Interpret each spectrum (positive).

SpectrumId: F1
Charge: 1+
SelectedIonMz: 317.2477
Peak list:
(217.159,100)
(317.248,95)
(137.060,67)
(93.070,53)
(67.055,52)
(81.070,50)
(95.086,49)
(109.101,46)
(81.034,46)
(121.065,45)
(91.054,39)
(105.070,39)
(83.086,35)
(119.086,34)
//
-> Ion formula C21H33O2+; adduct and structure open. (p = 1.00). It comes off at 4.5 min.
Peak formulas, by exact mass: 317.248 C21H33O2+ precursor | 217.159 C15H21O+ | 137.060 C8H9O2+ | 121.065 C8H9O+ | 119.086 C9H11+ | 109.101 C8H13+ | 105.070 C8H9+ | 95.086 C7H11+ | 93.070 C7H9+ | 91.054 C7H7+ | 83.086 C6H11+ | 81.070 C6H9+ | 81.034 C5H5O+ | 67.055 C5H7+

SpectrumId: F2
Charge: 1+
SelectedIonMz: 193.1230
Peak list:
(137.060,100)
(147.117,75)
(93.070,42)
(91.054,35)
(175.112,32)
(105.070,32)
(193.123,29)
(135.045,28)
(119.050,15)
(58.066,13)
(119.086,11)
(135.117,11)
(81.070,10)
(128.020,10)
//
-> Ion formula C12H17O2+; adduct and structure open. (p = 0.99). It comes off at 4.6 min.
Peak formulas, by exact mass: 193.123 C12H17O2+ precursor | 175.112 C12H15O+ (H2O lost) | 147.117 C11H15+ (CH2O2 lost) | 137.060 C8H9O2+ (C4H8 lost) | 135.117 C10H15+ (C2H2O2 lost) | 135.045 C8H7O2+ (C4H10 lost) | 119.086 C9H11+ (C3H6O2 lost) | 119.050 C8H7O+ (C4H10O lost) | 105.070 C8H9+ (C4H8O2 lost) | 93.070 C7H9+ | 91.054 C7H7+ | 81.070 C6H9+

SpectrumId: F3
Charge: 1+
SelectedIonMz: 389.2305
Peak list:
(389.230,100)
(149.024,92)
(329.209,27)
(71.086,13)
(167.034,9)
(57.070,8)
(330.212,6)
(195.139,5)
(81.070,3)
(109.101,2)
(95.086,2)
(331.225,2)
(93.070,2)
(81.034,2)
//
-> Ion C21H34NaO5+, likely [M+Na]+ of C21H34O5; structure open. (p = 0.97). It comes off at 4.6 min.
Peak formulas, by exact mass: 389.230 C21H34NaO5+ precursor | 329.209 C19H30NaO3+ (C2H4O2 lost) | 195.139 C12H19O2+ | 167.034 C8H7O4+ | 149.024 C8H5O3+ | 71.086 C5H11+ | 57.070 C4H9+

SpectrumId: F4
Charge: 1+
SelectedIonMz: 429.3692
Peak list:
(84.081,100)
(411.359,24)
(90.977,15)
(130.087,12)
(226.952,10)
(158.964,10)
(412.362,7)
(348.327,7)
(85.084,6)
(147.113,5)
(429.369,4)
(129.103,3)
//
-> Ion C24H49N2O4+, likely [M+H]+ of C24H48N2O4; structure open. Likely class: Carboxylic acids and derivatives. (p = 0.99). It comes off at 4.6 min.
Ranked candidates for C24H48N2O4 [M+H]+: 6-amino-2-(12-hydroxyoctadecanoylamino)hexanoic acid, CCCCCCC(O)CCCCCCCCCCC(=O)NC(CCCCN)C(=O)O, p=0.45 | CCCCCCCCCCCCCCCC(O)CC(=O)NC(CCCCN)C(=O)O (in silico), p=0.06 | not listed, p=0.49
Peak formulas, by exact mass: 429.369 C24H49N2O4+ precursor | 411.359 C24H47N2O3+ (H2O lost) | 348.327 C23H42NO+ (CH7NO3 lost) | 147.113 C6H15N2O2+ | 130.087 C6H12NO2+ | 84.081 C5H10N+

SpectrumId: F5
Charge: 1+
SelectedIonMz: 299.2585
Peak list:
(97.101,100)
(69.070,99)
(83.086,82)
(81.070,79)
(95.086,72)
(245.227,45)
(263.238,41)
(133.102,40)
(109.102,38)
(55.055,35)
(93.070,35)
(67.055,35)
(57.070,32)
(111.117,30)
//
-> Ion formula C18H35O3+; adduct and structure open. (p = 1.00). It comes off at 4.6 min.
Peak formulas, by exact mass: 263.238 C18H31O+ (2 H2O lost) | 245.227 C18H29+ (3 H2O lost) | 133.102 C10H13+ | 111.117 C8H15+ | 109.102 C8H13+ | 97.101 C7H13+ | 95.086 C7H11+ | 93.070 C7H9+ | 83.086 C6H11+ | 81.070 C6H9+ | 69.070 C5H9+ | 67.055 C5H7+ | 57.070 C4H9+ | 55.055 C4H7+

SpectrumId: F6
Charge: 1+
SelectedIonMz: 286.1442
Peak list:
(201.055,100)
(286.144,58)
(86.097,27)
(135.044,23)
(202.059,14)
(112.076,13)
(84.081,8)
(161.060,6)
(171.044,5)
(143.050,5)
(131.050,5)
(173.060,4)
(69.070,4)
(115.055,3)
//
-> Neutral formula C17H19NO3 ([M+H]+); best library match Piperine, SMILES O=C(C=CC=Cc1ccc2c(c1)OCO2)N1CCCCC1. (Alkaloids and derivatives). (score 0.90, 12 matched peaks). It comes off at 4.6 min.
Peak formulas, by exact mass: 286.144 C17H20NO3+ precursor | 201.055 C12H9O3+ from *C(=O)C=CC=Cc1ccc2c(c1)OCO2 | 173.060 C11H9O2+ from *C=CC=Cc1ccc2c(c1)OCO2 | 171.044 C11H7O2+ | 143.050 C10H7O+ | 135.044 C8H7O2+ | 115.055 C9H7+ | 112.076 C6H10NO+ from *C(=O)N1CCCCC1 | 86.097 C5H12N+ from *N1CCCCC1 | 84.081 C5H10N+ tetrahydropyridinium (piperidine type) | 69.070 C5H9+

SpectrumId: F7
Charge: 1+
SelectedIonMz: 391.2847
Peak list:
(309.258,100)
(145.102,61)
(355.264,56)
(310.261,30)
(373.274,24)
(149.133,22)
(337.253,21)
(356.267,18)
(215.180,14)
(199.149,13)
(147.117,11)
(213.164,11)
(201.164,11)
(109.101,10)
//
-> 12-Ketolithocholic acid, C24H38O4, [M+H]+, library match (level 2). SMILES CC(CCC(=O)O)C1CCC2C3CCC4CC(O)CCC4(C)C3CC(=O)C12C. Class: Lipids and lipid-like molecules / Steroids and steroid derivatives. It comes off at 4.6 min.
Peak formulas, by exact mass: 373.274 C24H37O3+ (H2O lost) | 355.264 C24H35O2+ (2 H2O lost) | 337.253 C24H33O+ (3 H2O lost) | 309.258 C23H33+ (CH6O4 lost) | 215.180 C16H23+ | 213.164 C16H21+ | 201.164 C15H21+ | 199.149 C15H19+ | 149.133 C11H17+ | 147.117 C11H15+ | 145.102 C11H13+ | 109.101 C8H13+

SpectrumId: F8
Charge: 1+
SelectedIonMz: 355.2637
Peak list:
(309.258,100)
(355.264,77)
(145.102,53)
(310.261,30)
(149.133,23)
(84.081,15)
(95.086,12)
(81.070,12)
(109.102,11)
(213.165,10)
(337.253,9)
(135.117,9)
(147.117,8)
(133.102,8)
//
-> Level 4: C24H35O2+. Co-elutes with F7, which gives this ion as a fragment: possibly formed in the source. It comes off at 4.7 min.
Peak formulas, by exact mass: 355.264 C24H35O2+ precursor | 337.253 C24H33O+ (H2O lost) | 309.258 C23H33+ (CH2O2 lost) | 213.165 C16H21+ | 149.133 C11H17+ | 147.117 C11H15+ | 145.102 C11H13+ | 135.117 C10H15+ | 133.102 C10H13+ | 109.102 C8H13+ | 95.086 C7H11+ | 81.070 C6H9+

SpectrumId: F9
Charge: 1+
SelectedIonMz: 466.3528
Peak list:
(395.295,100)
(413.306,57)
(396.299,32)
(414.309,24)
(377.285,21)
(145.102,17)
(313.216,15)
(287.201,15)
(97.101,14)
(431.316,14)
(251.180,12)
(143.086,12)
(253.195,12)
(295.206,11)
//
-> Ion C27H48NO5+, likely [M+NH4]+ of C27H44O5; structure open. Likely class: Steroids and steroid derivatives. (p = 0.98). It comes off at 4.7 min.
Ranked candidates for C27H44O5 [M+NH4]+: 3alpha,12alpha-Dihydroxy-7-oxo-5beta-cholestan-26-oic acid, CC(CCCC(C)C1CCC2C3C(=O)CC4CC(O)CCC4(C)C3CC(O)C12C)C(=O)O, p=0.15 | CC1(C)CCC(C(C)(O)C2CCC3(O)C4=CCC5CC(O)C(O)CC5(C)C4CCC23C)O1, p=0.04 | not listed, p=0.81
Peak formulas, by exact mass: 431.316 C27H43O4+ (H2O + NH3 lost) | 413.306 C27H41O3+ (2 H2O + NH3 lost) | 395.295 C27H39O2+ (H9NO3 lost) | 377.285 C27H37O+ (H11NO4 lost) | 253.195 C19H25+ | 251.180 C19H23+ | 145.102 C11H13+ | 143.086 C11H11+ | 97.101 C7H13+

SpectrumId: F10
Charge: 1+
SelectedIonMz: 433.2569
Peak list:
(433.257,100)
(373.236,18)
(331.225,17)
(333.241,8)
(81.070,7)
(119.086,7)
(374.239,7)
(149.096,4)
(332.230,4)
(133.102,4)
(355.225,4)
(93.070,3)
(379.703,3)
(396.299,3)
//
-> Ion C23H38NaO6+, likely [M+Na]+ of C23H38O6; structure open. (p = 0.92). It comes off at 4.7 min.
Peak formulas, by exact mass: 433.257 C23H38NaO6+ precursor | 373.236 C21H34NaO4+ (C2H4O2 lost) | 355.225 C21H32NaO3+ (C2H6O3 lost) | 333.241 C19H34NaO3+ | 331.225 C19H32NaO3+ | 149.096 C10H13O+ | 133.102 C10H13+ | 119.086 C9H11+ | 93.070 C7H9+ | 81.070 C6H9+

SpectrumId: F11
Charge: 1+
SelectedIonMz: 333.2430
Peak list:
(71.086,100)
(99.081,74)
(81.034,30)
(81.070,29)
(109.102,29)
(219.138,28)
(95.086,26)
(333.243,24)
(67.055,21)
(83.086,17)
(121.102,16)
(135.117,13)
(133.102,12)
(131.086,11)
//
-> Ion formula C21H33O3+; adduct and structure open. (p = 0.98). It comes off at 4.8 min.
Peak formulas, by exact mass: 333.243 C21H33O3+ precursor | 219.138 C14H19O2+ | 135.117 C10H15+ | 133.102 C10H13+ | 131.086 C10H11+ | 121.102 C9H13+ | 109.102 C8H13+ | 99.081 C6H11O+ | 95.086 C7H11+ | 83.086 C6H11+ | 81.070 C6H9+ | 81.034 C5H5O+ | 71.086 C5H11+ | 67.055 C5H7+

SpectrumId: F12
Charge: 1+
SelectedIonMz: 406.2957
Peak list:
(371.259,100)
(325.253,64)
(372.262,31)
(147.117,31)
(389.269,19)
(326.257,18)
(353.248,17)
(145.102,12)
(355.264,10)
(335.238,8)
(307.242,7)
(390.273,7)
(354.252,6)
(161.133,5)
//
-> Ion C24H40NO4+, likely [M+NH4]+ of C24H36O4; structure open. Likely class: Steroids and steroid derivatives. (p = 0.98). It comes off at 4.8 min.
Ranked candidates for C24H36O4 [M+NH4]+: 3,12-Diketocholanic acid, CC(CCC(=O)O)C1CCC2C3CCC4CC(=O)CCC4(C)C3CC(=O)C12C, p=0.45 | 3,7-Diketocholanic acid, CC(CCC(=O)O)C1CCC2C3C(=O)CC4CC(=O)CCC4(C)C3CCC12C, p=0.07 | not listed, p=0.48
Peak formulas, by exact mass: 389.269 C24H37O4+ (NH3 lost) | 371.259 C24H35O3+ (H2O + NH3 lost) | 353.248 C24H33O2+ (2 H2O + NH3 lost) | 335.238 C24H31O+ (H9NO3 lost) | 325.253 C23H33O+ (CH7NO3 lost) | 307.242 C23H31+ (CH9NO4 lost) | 161.133 C12H17+ | 147.117 C11H15+ | 145.102 C11H13+

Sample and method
Acquired on: maXis II
Sample: run type: standard
Study: Foodomics - Workshop Dataset
